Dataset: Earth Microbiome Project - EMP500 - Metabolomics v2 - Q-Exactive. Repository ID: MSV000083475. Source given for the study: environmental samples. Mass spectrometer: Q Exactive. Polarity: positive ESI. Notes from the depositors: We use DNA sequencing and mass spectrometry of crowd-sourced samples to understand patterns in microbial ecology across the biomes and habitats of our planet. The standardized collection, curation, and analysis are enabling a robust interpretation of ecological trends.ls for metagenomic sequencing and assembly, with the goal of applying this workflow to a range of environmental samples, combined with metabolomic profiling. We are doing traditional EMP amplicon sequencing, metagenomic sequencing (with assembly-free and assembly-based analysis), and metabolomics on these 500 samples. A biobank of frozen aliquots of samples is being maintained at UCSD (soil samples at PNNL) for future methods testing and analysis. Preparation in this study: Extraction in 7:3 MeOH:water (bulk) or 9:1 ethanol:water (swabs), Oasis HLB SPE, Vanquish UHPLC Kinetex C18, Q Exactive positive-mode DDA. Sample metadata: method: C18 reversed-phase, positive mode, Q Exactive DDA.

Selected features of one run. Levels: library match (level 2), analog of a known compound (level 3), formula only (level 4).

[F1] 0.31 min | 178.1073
	[178.1074,1000] = precursor
	[125.0596,735] = C7H9O2+ (2 H2O + NH3 lost)
	[79.0544,733] = C6H7+ (CH9NO4 lost)
	[143.0702,573] = C7H11O3+ (H2O + NH3 lost)
	[97.0648,423] = C6H9O+ (CH7NO3 lost)
	[160.0968,293] = C7H14NO3+ (H2O lost)
	[81.0337,243] = C5H5O+ (C2H11NO3 lost)
	[83.0492,187] = C5H7O+ (C2H9NO3 lost)
	[80.0496,171] = C5H6N+ (C2H10O4 lost)
	[107.0491,168] = C7H7O+ (H9NO3 lost)
	[95.0491,165] = C6H7O+ (CH9NO3 lost)
	[161.0809,151] = C7H13O4+ (NH3 lost)
	[132.0199,143]
	[124.0755,97] = C7H10NO+ (3 H2O lost)
	[142.0861,78] = C7H12NO2+ (2 H2O lost)
	[155.0366,53]
	[67.0546,47] = C5H7+
	[118.0862,44] = C5H12NO2+ (C2H4O2 lost)
	[150.0307,44]
	[56.0499,39] = C3H6N+
	[69.0701,31] = C5H9+
	[113.0599,29] = C6H9O2+ (CH7NO2 lost)
Ion C7H16NO4+, likely [M+H]+ of C7H15NO4; structure open.
Ranked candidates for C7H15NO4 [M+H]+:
Validamine, NC1CC(CO)C(O)C(O)C1O 0.16
other 0.84

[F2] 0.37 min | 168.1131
	[95.0604,1000] = C5H7N2+ from *CCc1c[nH]cn1
	[168.1131,463] = precursor
	[112.0869,365] = C5H10N3+ from *NCCc1c[nH]cn1
	[150.1025,229] = C8H12N3+ (H2O lost)
	[150.0550,109]
	[109.0760,75] = C6H9N2+ (C2H5NO lost)
	[126.0661,62]
	[131.0188,39]
	[154.0349,35]
	[144.9973,28]
	[151.0616,25]
	[57.0339,22] = C3H5O+
	[152.0703,21]
	[138.0549,21]
Level 2: C8H13N3O | [M+H]+ | CCC(=O)NCCc1c[nH]cn1

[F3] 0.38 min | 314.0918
	[136.0617,1000] = C5H6N5+
	[97.0284,648] = C5H5O2+
	[314.0912,112] = precursor
	[164.0565,66] = C6H6N5O+
	[178.0723,54] = C7H8N5O+
	[226.9880,48]
	[296.0810,46]
	[143.0163,39] = C6H7O2S+
	[223.0179,26]
	[179.0370,26]
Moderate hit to 5'-Deoxy-5'-(methylsulfinyl)adenosine, CS(=O)CC1OC(n2cnc3c(N)ncnc32)C(O)C1O; C11H15N5O4S as [M+H]+. The formula is firmer than the structure.

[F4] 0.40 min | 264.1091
	[166.0723,1000] = C6H8N5O+ (C5H6O2 lost)
	[264.1090,917] = precursor
	[236.1141,125] = C10H14N5O2+ (CO lost)
	[99.0440,47] = C5H7O2+
	[206.1034,26]
Ion C11H14N5O3+, likely [M+H]+ of C11H13N5O3; structure open.

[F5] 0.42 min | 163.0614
	[163.0614,1000] = precursor
	[121.0396,240] = C6H5N2O+ (CH2N2 lost)
	[146.0348,184] = C7H4N3O+ (NH3 lost)
	[128.0790,28]
	[132.0810,27]
	[82.0734,27]
	[85.0289,22]
	[136.0514,21] = C6H6N3O+ (HCN lost)
	[135.0443,21]
	[106.0653,17]
	[120.0560,17] = C6H6N3+ (HNCO lost)
	[122.0713,16]
	[91.0416,13]
	[64.0303,12]
Ion C7H7N4O+, likely [M+H]+ of C7H6N4O; structure open.
Ranked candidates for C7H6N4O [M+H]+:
2-amino-4aH-pyrido[2,3-d]pyrimidin-4-one, NC1=NC(=O)C2C=CC=NC2=N1 0.15
2-amino-5-methylpyrrolo[2,3-d]pyrimidin-4-one, CC1=C2C(=O)N=C(N)N=C2N=C1 0.08
2-amino-4aH-pyrido[3,4-d]pyrimidin-4-one, NC1=NC(=O)C2C=CN=CC2=N1 0.06
2-amino-3H-pyrido[4,3-d]pyrimidin-4-one, Nc1nc2ccncc2c(=O)[nH]1 0.04
other 0.67

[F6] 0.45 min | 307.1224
	[164.0819,1000] = C8H10N3O+
	[122.0712,514] = C6H8N3+
	[144.0478,442] = C6H10NOS+
	[307.1240,98] = precursor
	[100.0757,70] = C5H10NO+
	[175.0011,49]
	[263.8152,36]
	[229.1288,36]
	[213.0527,33]
	[82.0614,32]
	[74.9691,31]
	[60.0814,31]
Ion C14H19N4O2S+, likely [M]+ of C14H19N4O2S; structure open. Likely class: Diazines.
Ranked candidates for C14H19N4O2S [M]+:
CC(=O)Nc1nc(C)ncc1C[n+]1csc(CCO)c1C (in silico) 0.20
CC(=O)OCCc1sc[n+](Cc2cnc(C)nc2N)c1C 0.09
CC(=O)Nc1ccc(C[n+]2csc(CCO)c2C)c(N)n1 0.03
other 0.68

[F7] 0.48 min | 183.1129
	[124.0757,1000] = C7H10NO+ (C2H5NO lost)
	[183.1122,730] = precursor
	[100.0757,468] = C5H10NO+ (C4H5NO lost)
	[113.9638,318]
	[110.0713,279]
	[165.0657,222]
	[123.0916,214] = C7H11N2+ (C2H4O2 lost)
	[165.1022,159] = C9H13N2O+ (H2O lost)
	[95.0604,132] = C5H7N2+ (C4H8O2 lost)
	[96.0635,129]
	[113.0904,119]
	[131.9741,101]
	[141.1024,95] = C7H13N2O+ (C2H2O lost)
	[166.0495,93]
	[96.0442,80] = C5H6NO+ (C4H9NO lost)
	[137.0705,78] = C7H9N2O+ (C2H6O lost)
	[166.0868,74] = C9H12NO2+ (NH3 lost)
	[149.0712,65] = C8H9N2O+ (CH6O lost)
	[161.8829,64]
	[70.0652,59] = C4H8N+
	[98.9844,59]
	[99.0811,54] = C6H11O+ (C3H4N2O lost)
The ion is C9H15N2O2+.
Ranked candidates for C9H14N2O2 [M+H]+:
CC(=O)NCCCN1CC=CC1=O (in silico) 0.09
CC#CC(=O)NCCCNC(C)=O (in silico) 0.04
other 0.87

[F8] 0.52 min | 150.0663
	[122.0712,1000] = C6H8N3+ (CO lost)
	[150.0662,747] = precursor
	[94.0652,598] = C6H8N+ (CN2O lost)
	[122.0600,433]
	[122.0192,234]
	[106.0651,189]
	[95.0604,130] = C5H7N2+ (C2HNO lost)
	[67.0546,124] = C5H7+ (C2HN3O lost)
	[99.0033,80]
	[105.9631,45]
	[132.0035,37]
	[105.0692,32]
	[124.0118,29]
	[116.8712,29]
	[74.0365,26]
	[133.0651,26]
	[53.0390,25]
Ion C7H8N3O+, likely [M+H]+ of C7H7N3O; structure open.
Ranked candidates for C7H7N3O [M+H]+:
3,6-dihydro-1H-pyrrolo[3,2-e][1,4]diazepin-2-one, O=C1CN=Cc2[nH]ccc2N1 0.08
3,7-dihydro-1H-pyrrolo[3,4-e][1,4]diazepin-2-one, O=C1CN=Cc2c[nH]cc2N1 0.06
other 0.86

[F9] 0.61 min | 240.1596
	[240.1592,1000] = precursor
	[222.1490,172] = C13H20NO2+ (H2O lost)
	[194.1535,168] = C12H20NO+ (CH2O2 lost)
	[95.0854,70] = C7H11+
	[140.0697,54] = C7H10NO2+
	[176.1434,49] = C12H18N+ (CH2O2 + H2O lost)
	[84.0806,27] = C5H10N+
	[173.1044,22]
Ion C13H22NO3+, likely [M+H]+ of C13H21NO3; structure open.

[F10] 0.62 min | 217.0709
	[111.0441,1000] = C6H7O2+
	[129.0544,715] = C6H9O3+ (C3H4O3 lost)
	[158.0811,402]
	[123.0553,401]
	[171.0645,392] = C8H11O4+ (CH2O2 lost)
	[83.0493,348] = C5H7O+
	[217.0744,258]
	[95.0491,222] = C6H7O+
	[69.0339,196] = C4H5O+
	[72.0340,195]
	[78.9478,167]
	[58.0902,146]
The ion is C9H13O6+.

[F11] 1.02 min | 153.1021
	[153.1022,1000] = precursor
	[135.0916,596] = C8H11N2+ (H2O lost)
	[111.9680,270]
	[123.0914,255] = C7H11N2+ (CH2O lost)
	[70.9420,158]
	[129.9785,90]
	[88.9526,74]
	[107.0858,44]
	[89.9579,38]
Ion C8H13N2O+, likely [M+H]+ of C8H12N2O; structure open. Likely class: Diazines.
Ranked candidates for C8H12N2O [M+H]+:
2-(3,6-dimethylpyrazin-2-yl)ethanol, Cc1cnc(C)c(CCO)n1 0.10
2-(5,6-dimethylpyrazin-2-yl)ethanol, Cc1ncc(CCO)nc1C 0.06
Cc1cnc(CCO)c(C)n1 (in silico) 0.03
other 0.81

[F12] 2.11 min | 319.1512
	[277.1293,1000] = C13H17N4O3+ (CH2N2 lost)
	[319.1510,768] = precursor
	[302.1245,582] = C14H16N5O3+ (NH3 lost)
	[259.1188,201] = C13H15N4O2+ (CH4N2O lost)
	[231.0763,101] = C12H11N2O3+ (C2H8N4 lost)
	[233.1394,64] = C12H17N4O+ (C2H2N2O2 lost)
	[284.1137,46] = C14H14N5O2+ (H2O + NH3 lost)
	[132.0441,37]
	[111.0551,31]
	[60.0560,21]
Tentative composition C14H19N6O3+.

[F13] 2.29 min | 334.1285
	[168.0653,1000] = C8H10NO3+
	[166.0860,337] = C9H12NO2+
	[316.1176,333] = C17H18NO5+ (H2O lost)
	[151.0389,258] = C8H7O3+
	[150.0549,114] = C8H8NO2+
	[134.0960,80] = C9H12N+
	[334.1261,34] = precursor
	[84.0809,31]
	[306.9211,28]
	[105.1082,27]
	[63.9301,26]
The ion is C17H20NO6+.

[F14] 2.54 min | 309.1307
	[136.0617,1000] = C5H6N5+
	[162.0408,726] = C6H4N5O+
	[148.0966,514] = C6H14NO3+
	[309.1309,176] = precursor
	[130.0863,156] = C6H12NO2+
	[74.0602,109] = C3H8NO+
	[291.1560,99]
	[165.8473,42]
	[145.1513,40]
	[118.9545,36]
	[129.0775,34]
Ion C12H17N6O4+, likely [M+H]+ of C12H16N6O4; structure open.

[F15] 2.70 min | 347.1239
	[347.1234,1000] = precursor
	[287.1022,269] = C15H15N2O4+ (C2H4O2 lost)
	[301.1178,261] = C16H17N2O4+ (CH2O2 lost)
	[241.0970,238] = C14H13N2O2+
	[226.0860,203] = C14H12NO2+
	[269.0916,163] = C15H13N2O3+ (C2H6O3 lost)
	[138.0547,143] = C7H8NO2+
	[166.0496,142] = C8H8NO3+
	[311.1023,126] = C17H15N2O4+ (2 H2O lost)
	[182.0809,122] = C9H12NO3+
	[164.0707,116] = C9H10NO2+
	[268.0963,99] = C16H14NO3+ (CH5NO3 lost)
	[319.1278,98] = C16H19N2O5+ (CO lost)
	[286.1058,87]
	[283.1068,83] = C16H15N2O3+ (CH2O2 + H2O lost)
	[329.1122,72] = C17H17N2O5+ (H2O lost)
	[240.1018,69] = C15H14NO2+
	[92.0494,58] = C6H6N+
	[198.0907,52] = C13H12NO+
	[256.0966,47] = C15H14NO3+ (C2H5NO3 lost)
	[259.1064,45]
	[120.0441,41] = C7H6NO+
Ion C17H19N2O6+, likely [M+H]+ of C17H18N2O6; structure open.

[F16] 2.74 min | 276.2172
	[276.2173,1000] = precursor
	[258.2061,466] = C14H28NO3+ (H2O lost)
	[101.0598,180] = C5H9O2+
	[81.0700,171] = C6H9+
	[174.1122,141] = C8H16NO3+
	[240.1945,116]
	[100.0759,116] = C5H10NO+
	[118.0862,84] = C5H12NO2+
	[55.0548,82] = C4H7+
	[134.9333,76]
	[204.1750,73] = C14H22N+ (H8O4 lost)
	[58.0657,69] = C3H8N+
	[89.9986,66]
	[54.0283,64]
Ion C14H30NO4+, likely [M+H]+ of C14H29NO4; structure open.

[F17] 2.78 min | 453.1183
	[123.0440,1000] = C7H7O2+
	[147.0439,117] = C9H7O2+
	[257.0811,101] = C15H13O4+
	[127.0390,97] = C6H7O3+
	[151.0394,94] = C8H7O3+
	[242.0574,74]
	[179.0336,71] = C9H7O4+
	[273.0766,64] = C15H13O5+
	[313.0696,55] = C17H13O6+
	[163.0387,45] = C9H7O3+
	[191.0340,37]
	[263.0713,36]
	[285.0762,31]
	[187.0384,29]
	[255.0658,29]
	[189.0555,26]
	[287.1976,25]
	[161.0599,24]
	[453.1156,24] = precursor
	[84.0814,20]
Ion C24H21O9+, likely [M+H]+ of C24H20O9; structure open. Likely class: Flavonoids.
Ranked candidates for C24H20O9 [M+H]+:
Cinchonain-Ib, O=C1CC(c2ccc(O)c(O)c2)c2c(cc(O)c3c2OC(c2ccc(O)c(O)c2)C(O)C3)O1 0.23
O=C(C=Cc1ccc(O)c(O)c1)OC1Cc2c(O)cc(O)cc2OC1c1ccc(O)c(O)c1 0.05
cinchonain Id, O=C1CC(c2ccc(O)c(O)c2)c2c(O)cc3c(c2O1)CC(O)C(c1ccc(O)c(O)c1)O3 0.03
other 0.69

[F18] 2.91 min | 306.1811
	[306.1809,1000] = precursor
	[289.1543,435] = C16H21N2O3+ (NH3 lost)
	[167.0813,163] = C8H11N2O2+
	[138.0911,150] = C8H12NO+
	[149.0710,142] = C8H9N2O+
	[278.1131,124]
	[62.9425,56]
	[87.8660,49]
	[51.9045,37]
Tentative composition C16H24N3O3+.

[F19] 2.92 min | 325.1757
	[126.0912,1000] = C7H12NO+
	[83.0856,246] = C6H11+
	[55.0547,118] = C4H7+
	[182.0809,113] = C9H12NO3+
	[165.0544,92] = C9H9O3+
	[136.0757,62] = C8H10NO+
	[200.0917,51] = C9H14NO4+
	[164.0701,43] = C9H10NO2+
	[183.0645,36]
	[137.0597,35]
Tentative composition C16H25N2O5+.

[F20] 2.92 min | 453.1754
	[261.1118,1000] = C15H17O4+
	[279.1226,535] = C15H19O5+
	[243.1014,279] = C15H15O3+
	[215.1066,166] = C14H15O2+
	[123.0440,154] = C7H7O2+
	[159.0806,151] = C11H11O+
	[233.1176,109] = C14H17O3+
	[187.0752,91] = C12H11O2+
	[146.9134,76]
	[444.4727,73]
	[272.3351,72]
	[159.1173,68] = C12H15+
	[278.9406,67]
	[191.1065,67] = C12H15O2+
	[131.0859,63] = C10H11+
	[132.0205,61]
	[67.9606,57]
Ion C22H29O10+, likely [M+H]+ of C22H28O10; structure open.

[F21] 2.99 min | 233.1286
	[216.1018,1000] = C13H14NO2+ (NH3 lost)
	[174.0912,590] = C11H12NO+ (C2H5NO lost)
	[159.0916,320] = C10H11N2+ tryptophan immonium
	[132.0808,201] = C9H10N+ from *Cc1c[nH]c2ccccc12
	[143.0729,184] = C10H9N+•
	[144.0806,162] = C10H10N+ (C3H7NO2 lost)
	[163.0506,151]
	[130.0650,104] = C9H8N+ indolylmethyl (quinolinium)
	[146.0597,87] = C9H8NO+ (C4H9NO lost)
	[172.1121,79] = C12H14N+ (CH3NO2 lost)
	[170.0609,42] = C11H8NO+ (C2H9NO lost)
	[102.0552,36] = C4H8NO2+ from *C(N)C(=O)OCC
	[159.1164,36]
	[142.0644,36] = C10H8N+ (C3H9NO2 lost)
	[71.0495,35]
	[144.0440,34] = C9H6NO+ (C4H11NO lost)
	[191.0339,29]
	[160.0757,28] = C10H10NO+ (C3H7NO lost)
	[188.0678,26]
	[195.0099,25]
	[81.0701,24]
Level 2: Tryptophan ethyl ester | C13H16N2O2 | [M+H]+ | O=C(OCC)C(N)Cc1c[nH]c2ccccc12. Class: Carboxylic acids and derivatives.

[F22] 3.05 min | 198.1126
	[124.0756,1000] = C7H10NO+ (C3H6O2 lost)
	[198.1121,454] = precursor
	[138.0914,214] = C8H12NO+ (C2H4O2 lost)
	[166.0859,168] = C9H12NO2+ (CH4O lost)
	[91.0542,121] = C7H7+
	[110.0602,93] = C6H8NO+ (C4H8O2 lost)
	[138.0555,56] = C7H8NO2+ (C3H8O lost)
	[152.0706,55] = C8H10NO2+ (C2H6O lost)
	[184.7982,47]
Ion C10H16NO3+, likely [M+H]+ of C10H15NO3; structure open.

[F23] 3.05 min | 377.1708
	[84.0809,1000] = C5H10N+
	[377.1705,173] = precursor
	[165.0545,144] = C9H9O3+
	[82.0652,123] = C5H8N+
	[331.1655,97] = C18H23N2O4+ (CH2O2 lost)
	[248.0911,76] = C13H14NO4+
	[203.0709,46] = C12H11O3+
	[130.0863,43] = C6H12NO2+
	[197.0264,35]
	[196.0181,27]
	[195.0097,22]
Tentative composition C19H25N2O6+. Another ion of the same compound would help confirm this.

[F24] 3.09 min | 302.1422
	[161.0959,1000] = C11H13O+
	[189.0910,816] = C12H13O2+
	[207.1015,546] = C12H15O3+ (C2H9NOS lost)
	[147.0801,511] = C10H11O+
	[119.0854,485] = C9H11+
	[285.1152,376] = C14H21O4S+ (NH3 lost)
	[225.1122,347] = C12H17O4+ (C2H7NS lost)
	[133.1015,267] = C10H13+
	[179.1062,262] = C11H15O2+
	[143.0852,247] = C11H11+
	[105.0699,194] = C8H9+
	[107.0489,164] = C7H7O+
	[91.0541,158] = C7H7+
	[171.0805,157] = C12H11O+
	[129.0697,144] = C10H9+
	[117.0698,121] = C9H9+
	[121.0282,114] = C7H5O2+
	[81.0700,113] = C6H9+
	[267.1063,105]
	[123.0442,80] = C7H7O2+
	[145.0646,74] = C10H9O+
	[302.1400,71] = precursor
Ion C14H24NO4S+, likely [M+NH4]+ of C14H20O4S; structure open.

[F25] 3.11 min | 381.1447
	[229.0971,1000] = C13H13N2O2+
	[144.0808,446] = C10H10N+
	[137.0230,275] = C7H5O3+
	[202.0859,261] = C12H12NO2+
	[156.0809,134] = C11H10N+
	[183.0916,130] = C12H11N2+
	[160.0757,74] = C10H10NO+
	[245.1284,64] = C14H17N2O2+
	[168.0808,53] = C12H10N+
	[238.0697,39]
	[269.9102,33]
	[239.2627,32]
Ion C21H21N2O5+, likely [M+H]+ of C21H20N2O5; structure open.
